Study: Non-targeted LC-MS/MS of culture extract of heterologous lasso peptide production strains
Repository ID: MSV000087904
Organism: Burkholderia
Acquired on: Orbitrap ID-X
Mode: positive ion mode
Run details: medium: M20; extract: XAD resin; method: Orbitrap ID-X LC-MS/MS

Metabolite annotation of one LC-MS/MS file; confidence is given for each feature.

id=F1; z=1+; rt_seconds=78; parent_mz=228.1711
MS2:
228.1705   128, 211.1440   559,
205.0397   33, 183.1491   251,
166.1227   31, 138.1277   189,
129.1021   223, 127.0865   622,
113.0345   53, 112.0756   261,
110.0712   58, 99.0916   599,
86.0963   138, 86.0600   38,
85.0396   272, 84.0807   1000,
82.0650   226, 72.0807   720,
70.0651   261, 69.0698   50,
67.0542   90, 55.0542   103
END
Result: The ion is C11H22N3O2+.
Peak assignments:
- 55.0542 C4H7+
- 67.0542 C5H7+
- 69.0698 C5H9+
- 70.0651 C4H8N+
- 72.0807 C4H10N+
- 82.0650 C5H8N+
- 84.0807 C5H10N+
- 85.0396 C3H5N2O+
- 86.0963 C5H12N+
- 99.0916 C5H11N2+
- 110.0712 C5H8N3+
- 112.0756 C6H10NO+
- 113.0345 C4H5N2O2+
- 127.0865 C6H11N2O+
- 129.1021 C6H13N2O+ (loss of C5H9NO)
- 138.1277 C9H16N+ (loss of C2H6N2O2)
- 183.1491 C10H19N2O+ (loss of CH3NO)
- 211.1440 C11H19N2O2+ (loss of NH3)
- 228.1705 C11H22N3O2+ (precursor)

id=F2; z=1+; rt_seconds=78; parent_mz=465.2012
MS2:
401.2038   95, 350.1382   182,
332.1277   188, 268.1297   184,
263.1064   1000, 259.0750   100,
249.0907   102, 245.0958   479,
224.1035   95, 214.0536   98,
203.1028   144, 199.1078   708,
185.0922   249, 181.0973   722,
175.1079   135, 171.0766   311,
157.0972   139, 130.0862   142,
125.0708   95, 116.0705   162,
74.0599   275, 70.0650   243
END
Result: Ion C18H33N4O8S+, likely [M+H]+ of C18H32N4O8S; structure open. Likely class: Polypeptides.
Peak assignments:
- 70.0650 C4H8N+
- 74.0599 C3H8NO+
- 116.0705 C5H10NO2+
- 125.0708 C6H9N2O+
- 130.0862 C6H12NO2+
- 157.0972 C7H13N2O2+
- 171.0766 C7H11N2O3+
- 175.1079 C7H15N2O3+
- 181.0973 C9H13N2O2+
- 185.0922 C8H13N2O3+
- 199.1078 C9H15N2O3+
- 203.1028 C8H15N2O4+
- 214.0536 C9H12NO3S+
- 224.1035 C10H14N3O3+
- 259.0750 C10H15N2O4S+
- 263.1064 C10H19N2O4S+
- 268.1297 C12H18N3O4+
- 332.1277 C13H22N3O5S+
- 350.1382 C13H24N3O6S+
- 401.2038 C17H29N4O7+ (loss of CH4OS)
Structure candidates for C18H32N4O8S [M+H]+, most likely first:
- 0.10 CC(O)C(N)C(=O)NC(C(=O)NC(CCS(C)=O)C(=O)N1CCCC1C(=O)O)C(C)O (in silico)
- 0.90 not listed

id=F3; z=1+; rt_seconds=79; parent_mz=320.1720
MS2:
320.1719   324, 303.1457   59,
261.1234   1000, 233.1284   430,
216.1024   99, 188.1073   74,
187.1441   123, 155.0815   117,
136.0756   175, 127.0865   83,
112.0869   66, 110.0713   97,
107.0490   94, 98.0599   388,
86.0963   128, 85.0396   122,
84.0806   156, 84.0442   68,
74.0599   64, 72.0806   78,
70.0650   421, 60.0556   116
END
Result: Ion C15H22N5O3+, likely [M+H]+ of C15H21N5O3; structure open.
Peak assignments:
- 70.0650 C4H8N+
- 72.0806 C4H10N+
- 74.0599 C3H8NO+
- 84.0442 C4H6NO+
- 84.0806 C5H10N+
- 85.0396 C3H5N2O+
- 86.0963 C5H12N+
- 98.0599 C5H8NO+
- 107.0490 C7H7O+
- 110.0713 C5H8N3+
- 112.0869 C5H10N3+
- 127.0865 C6H11N2O+
- 136.0756 C8H10NO+
- 155.0815 C7H11N2O2+
- 187.1441 C9H19N2O2+
- 188.1073 C12H14NO+
- 216.1024 C13H14NO2+
- 233.1284 C13H17N2O2+ (loss of C2H5N3O)
- 261.1234 C14H17N2O3+ (loss of CH5N3)
- 303.1457 C15H19N4O3+ (loss of NH3)
- 320.1719 C15H22N5O3+ (precursor)
Structure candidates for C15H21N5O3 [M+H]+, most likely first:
- 0.50 N=C(N)NCCCC1NC(=O)C(Cc2ccc(O)cc2)NC1=O
- 0.50 not listed

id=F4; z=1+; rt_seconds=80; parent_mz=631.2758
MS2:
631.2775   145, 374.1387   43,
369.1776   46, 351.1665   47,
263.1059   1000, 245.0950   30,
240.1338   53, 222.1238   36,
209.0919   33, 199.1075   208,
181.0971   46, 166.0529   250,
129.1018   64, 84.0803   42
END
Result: Ion C26H43N6O10S+, likely [M+H]+ of C26H42N6O10S; structure open.
Peak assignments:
- 84.0803 C5H10N+
- 129.1018 C6H13N2O+
- 166.0529 C5H12NO3S+
- 181.0971 C9H13N2O2+
- 199.1075 C9H15N2O3+
- 240.1338 C11H18N3O3+
- 351.1665 C16H23N4O5+
- 369.1776 C16H25N4O6+
- 631.2775 C26H43N6O10S+ (precursor)
Structure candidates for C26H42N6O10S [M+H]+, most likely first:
- 0.21 CS(=O)CCC(NC(=O)C1CCCN1C(=O)C(CCC(=O)O)NC(=O)C(CCCCN)NC(=O)C1CCC(=O)N1)C(=O)O (in silico)
- 0.79 not listed

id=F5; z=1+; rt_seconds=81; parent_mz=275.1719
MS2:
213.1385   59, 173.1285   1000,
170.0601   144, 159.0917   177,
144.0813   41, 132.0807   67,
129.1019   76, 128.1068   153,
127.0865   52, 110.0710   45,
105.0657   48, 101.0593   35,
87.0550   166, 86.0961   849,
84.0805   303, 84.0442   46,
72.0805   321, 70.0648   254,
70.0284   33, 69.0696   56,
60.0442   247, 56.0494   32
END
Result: Ion C11H23N4O4+, likely [M+H]+ of C11H22N4O4; structure open. Likely class: Carboxylic acids and derivatives.
Peak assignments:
- 60.0442 C2H6NO+
- 69.0696 C5H9+
- 70.0648 C4H8N+
- 72.0805 C4H10N+
- 84.0442 C4H6NO+
- 84.0805 C5H10N+
- 86.0961 C5H12N+
- 87.0550 C3H7N2O+
- 105.0657 C3H9N2O2+
- 110.0710 C5H8N3+
- 127.0865 C6H11N2O+
- 128.1068 C7H14NO+
- 129.1019 C6H13N2O+
- 132.0807 C9H10N+
- 144.0813 C10H10N+
- 159.0917 C10H11N2+
- 173.1285 C8H17N2O2+
Structure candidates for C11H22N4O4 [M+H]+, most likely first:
- 0.16 CCC(C)C(NC(=O)C(N)CO)C(=O)NCC(N)=O (in silico)
- 0.10 CC(C)CC(NC(=O)C(N)CO)C(=O)NCC(N)=O
- 0.74 not listed

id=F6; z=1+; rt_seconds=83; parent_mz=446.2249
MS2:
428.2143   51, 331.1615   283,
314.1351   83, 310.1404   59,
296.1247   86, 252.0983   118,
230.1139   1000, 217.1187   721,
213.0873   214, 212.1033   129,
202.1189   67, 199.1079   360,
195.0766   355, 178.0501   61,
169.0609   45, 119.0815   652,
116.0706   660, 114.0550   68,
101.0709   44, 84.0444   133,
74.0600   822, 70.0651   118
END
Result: Ion C18H32N5O8+, likely [M+H]+ of C18H31N5O8; structure open. Likely class: Carboxylic acids and derivatives.
Peak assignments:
- 70.0651 C4H8N+
- 74.0600 C3H8NO+
- 84.0444 C4H6NO+
- 101.0709 C4H9N2O+
- 114.0550 C5H8NO2+
- 116.0706 C5H10NO2+
- 119.0815 C4H11N2O2+
- 169.0609 C7H9N2O3+
- 178.0501 C9H8NO3+
- 195.0766 C9H11N2O3+
- 199.1079 C9H15N2O3+
- 202.1189 C8H16N3O3+
- 212.1033 C9H14N3O3+
- 213.0873 C9H13N2O4+
- 217.1187 C9H17N2O4+
- 230.1139 C9H16N3O4+
- 252.0983 C11H14N3O4+
- 296.1247 C13H18N3O5+
- 310.1404 C14H20N3O5+
- 314.1351 C13H20N3O6+
- 331.1615 C13H23N4O6+
- 428.2143 C18H30N5O7+ (loss of H2O)
Structure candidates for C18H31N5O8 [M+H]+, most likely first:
- 0.19 CC(O)C(N)C(=O)NC(CCC(N)=O)C(=O)NC(C(=O)N1CCCC1C(=O)O)C(C)O (in silico)
- 0.81 not listed

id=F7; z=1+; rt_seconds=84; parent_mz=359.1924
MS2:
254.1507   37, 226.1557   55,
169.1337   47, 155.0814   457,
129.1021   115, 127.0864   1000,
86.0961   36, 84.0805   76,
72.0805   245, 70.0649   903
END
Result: Ion C15H27N4O6+, likely [M+H]+ of C15H26N4O6; structure open. Likely class: Polypeptides.
Peak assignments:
- 70.0649 C4H8N+
- 72.0805 C4H10N+
- 84.0805 C5H10N+
- 127.0864 C6H11N2O+
- 129.1021 C6H13N2O+
- 155.0814 C7H11N2O2+
- 169.1337 C9H17N2O+
- 226.1557 C11H20N3O2+
Structure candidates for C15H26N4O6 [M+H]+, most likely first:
- 0.19 CC(C)C(NC(=O)C1CCCN1C(=O)CN)C(=O)NC(CO)C(=O)O (in silico)
- 0.81 not listed

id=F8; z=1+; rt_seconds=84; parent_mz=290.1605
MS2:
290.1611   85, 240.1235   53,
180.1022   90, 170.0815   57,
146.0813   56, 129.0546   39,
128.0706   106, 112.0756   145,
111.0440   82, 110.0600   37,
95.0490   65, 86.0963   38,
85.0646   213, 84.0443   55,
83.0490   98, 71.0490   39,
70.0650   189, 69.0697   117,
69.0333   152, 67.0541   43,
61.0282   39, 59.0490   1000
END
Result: Ion formula probably C13H24NO6+.
Peak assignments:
- 59.0490 C3H7O+
- 67.0541 C5H7+
- 69.0333 C4H5O+
- 69.0697 C5H9+
- 70.0650 C4H8N+
- 83.0490 C5H7O+
- 84.0443 C4H6NO+
- 85.0646 C5H9O+
- 95.0490 C6H7O+
- 111.0440 C6H7O2+
- 112.0756 C6H10NO+
- 128.0706 C6H10NO2+
- 146.0813 C6H12NO3+
- 170.0815 C8H12NO3+
- 180.1022 C10H14NO2+
- 240.1235 C12H18NO4+ (loss of CH6O2)
- 290.1611 C13H24NO6+ (precursor)

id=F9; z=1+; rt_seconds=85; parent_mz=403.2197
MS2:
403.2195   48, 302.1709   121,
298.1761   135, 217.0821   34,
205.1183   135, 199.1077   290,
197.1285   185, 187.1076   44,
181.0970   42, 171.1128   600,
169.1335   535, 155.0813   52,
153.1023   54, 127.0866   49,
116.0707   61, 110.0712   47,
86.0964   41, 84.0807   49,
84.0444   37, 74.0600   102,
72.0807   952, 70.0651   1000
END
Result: Ion C17H31N4O7+, likely [M+H]+ of C17H30N4O7; structure open. Likely class: Polypeptides.
Peak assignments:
- 70.0651 C4H8N+
- 72.0807 C4H10N+
- 74.0600 C3H8NO+
- 84.0807 C5H10N+
- 86.0964 C5H12N+
- 110.0712 C5H8N3+
- 116.0707 C5H10NO2+
- 127.0866 C6H11N2O+
- 153.1023 C8H13N2O+
- 155.0813 C7H11N2O2+
- 169.1335 C9H17N2O+
- 171.1128 C8H15N2O2+
- 181.0970 C9H13N2O2+
- 187.1076 C8H15N2O3+
- 197.1285 C10H17N2O2+
- 199.1077 C9H15N2O3+
- 205.1183 C8H17N2O4+
- 298.1761 C14H24N3O4+
- 302.1709 C13H24N3O5+
- 403.2195 C17H31N4O7+ (precursor)
Structure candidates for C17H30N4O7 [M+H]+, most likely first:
- 0.19 CC(C)C(NC(=O)C1CCCN1C(=O)C(N)C(C)O)C(=O)NC(CO)C(=O)O (in silico)
- 0.81 not listed

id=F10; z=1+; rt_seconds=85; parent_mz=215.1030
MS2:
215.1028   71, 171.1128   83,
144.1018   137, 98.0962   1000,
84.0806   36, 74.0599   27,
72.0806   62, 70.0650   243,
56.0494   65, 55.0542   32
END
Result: Ion formula probably C9H15N2O4+.
Peak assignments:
- 56.0494 C3H6N+
- 70.0650 C4H8N+
- 72.0806 C4H10N+
- 98.0962 C6H12N+
- 144.1018 C7H14NO2+ (loss of C2HNO2)
- 171.1128 C8H15N2O2+ (loss of CO2)
- 215.1028 C9H15N2O4+ (precursor)

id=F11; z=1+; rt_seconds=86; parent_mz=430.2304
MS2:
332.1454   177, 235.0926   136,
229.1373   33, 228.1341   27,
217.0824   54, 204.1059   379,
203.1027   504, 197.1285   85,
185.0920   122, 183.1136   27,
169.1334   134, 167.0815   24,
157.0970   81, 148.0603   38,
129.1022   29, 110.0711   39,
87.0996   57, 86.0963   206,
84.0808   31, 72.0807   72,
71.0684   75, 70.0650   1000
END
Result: Ion C18H32N5O7+, likely [M+H]+ of C18H31N5O7; structure open. Likely class: Polypeptides.
Peak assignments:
- 70.0650 C4H8N+
- 72.0807 C4H10N+
- 86.0963 C5H12N+
- 157.0970 C7H13N2O2+
- 169.1334 C9H17N2O+
- 185.0920 C8H13N2O3+
- 197.1285 C10H17N2O2+
- 203.1027 C8H15N2O4+
- 217.0824 C8H13N2O5+
- 235.0926 C8H15N2O6+
- 332.1454 C13H22N3O7+ (loss of C5H10N2)
Structure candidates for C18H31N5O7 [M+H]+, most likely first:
- 0.14 CCC(C)C(N)C(=O)NC(CC(N)=O)C(=O)N1CCCC1C(=O)NC(CO)C(=O)O (in silico)
- 0.86 not listed

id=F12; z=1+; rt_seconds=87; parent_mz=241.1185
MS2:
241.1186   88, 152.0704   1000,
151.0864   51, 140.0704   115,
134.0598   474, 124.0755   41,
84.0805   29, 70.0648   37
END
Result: Ion C11H17N2O4+, likely [M+H]+ of C11H16N2O4; structure open. Likely class: Pyridines and derivatives.
Peak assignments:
- 124.0755 C7H10NO+
- 134.0598 C8H8NO+
- 140.0704 C7H10NO2+
- 151.0864 C8H11N2O+ (loss of C3H6O3)
- 152.0704 C8H10NO2+ (loss of C3H7NO2)
- 241.1186 C11H17N2O4+ (precursor)
Structure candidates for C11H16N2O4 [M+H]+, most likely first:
- 0.42 Cc1ncc(CO)c(CNC(C)C(=O)O)c1O
- 0.04 Cc1ncc(CO)c(CNC(=O)C(C)O)c1O (in silico)
- 0.54 not listed
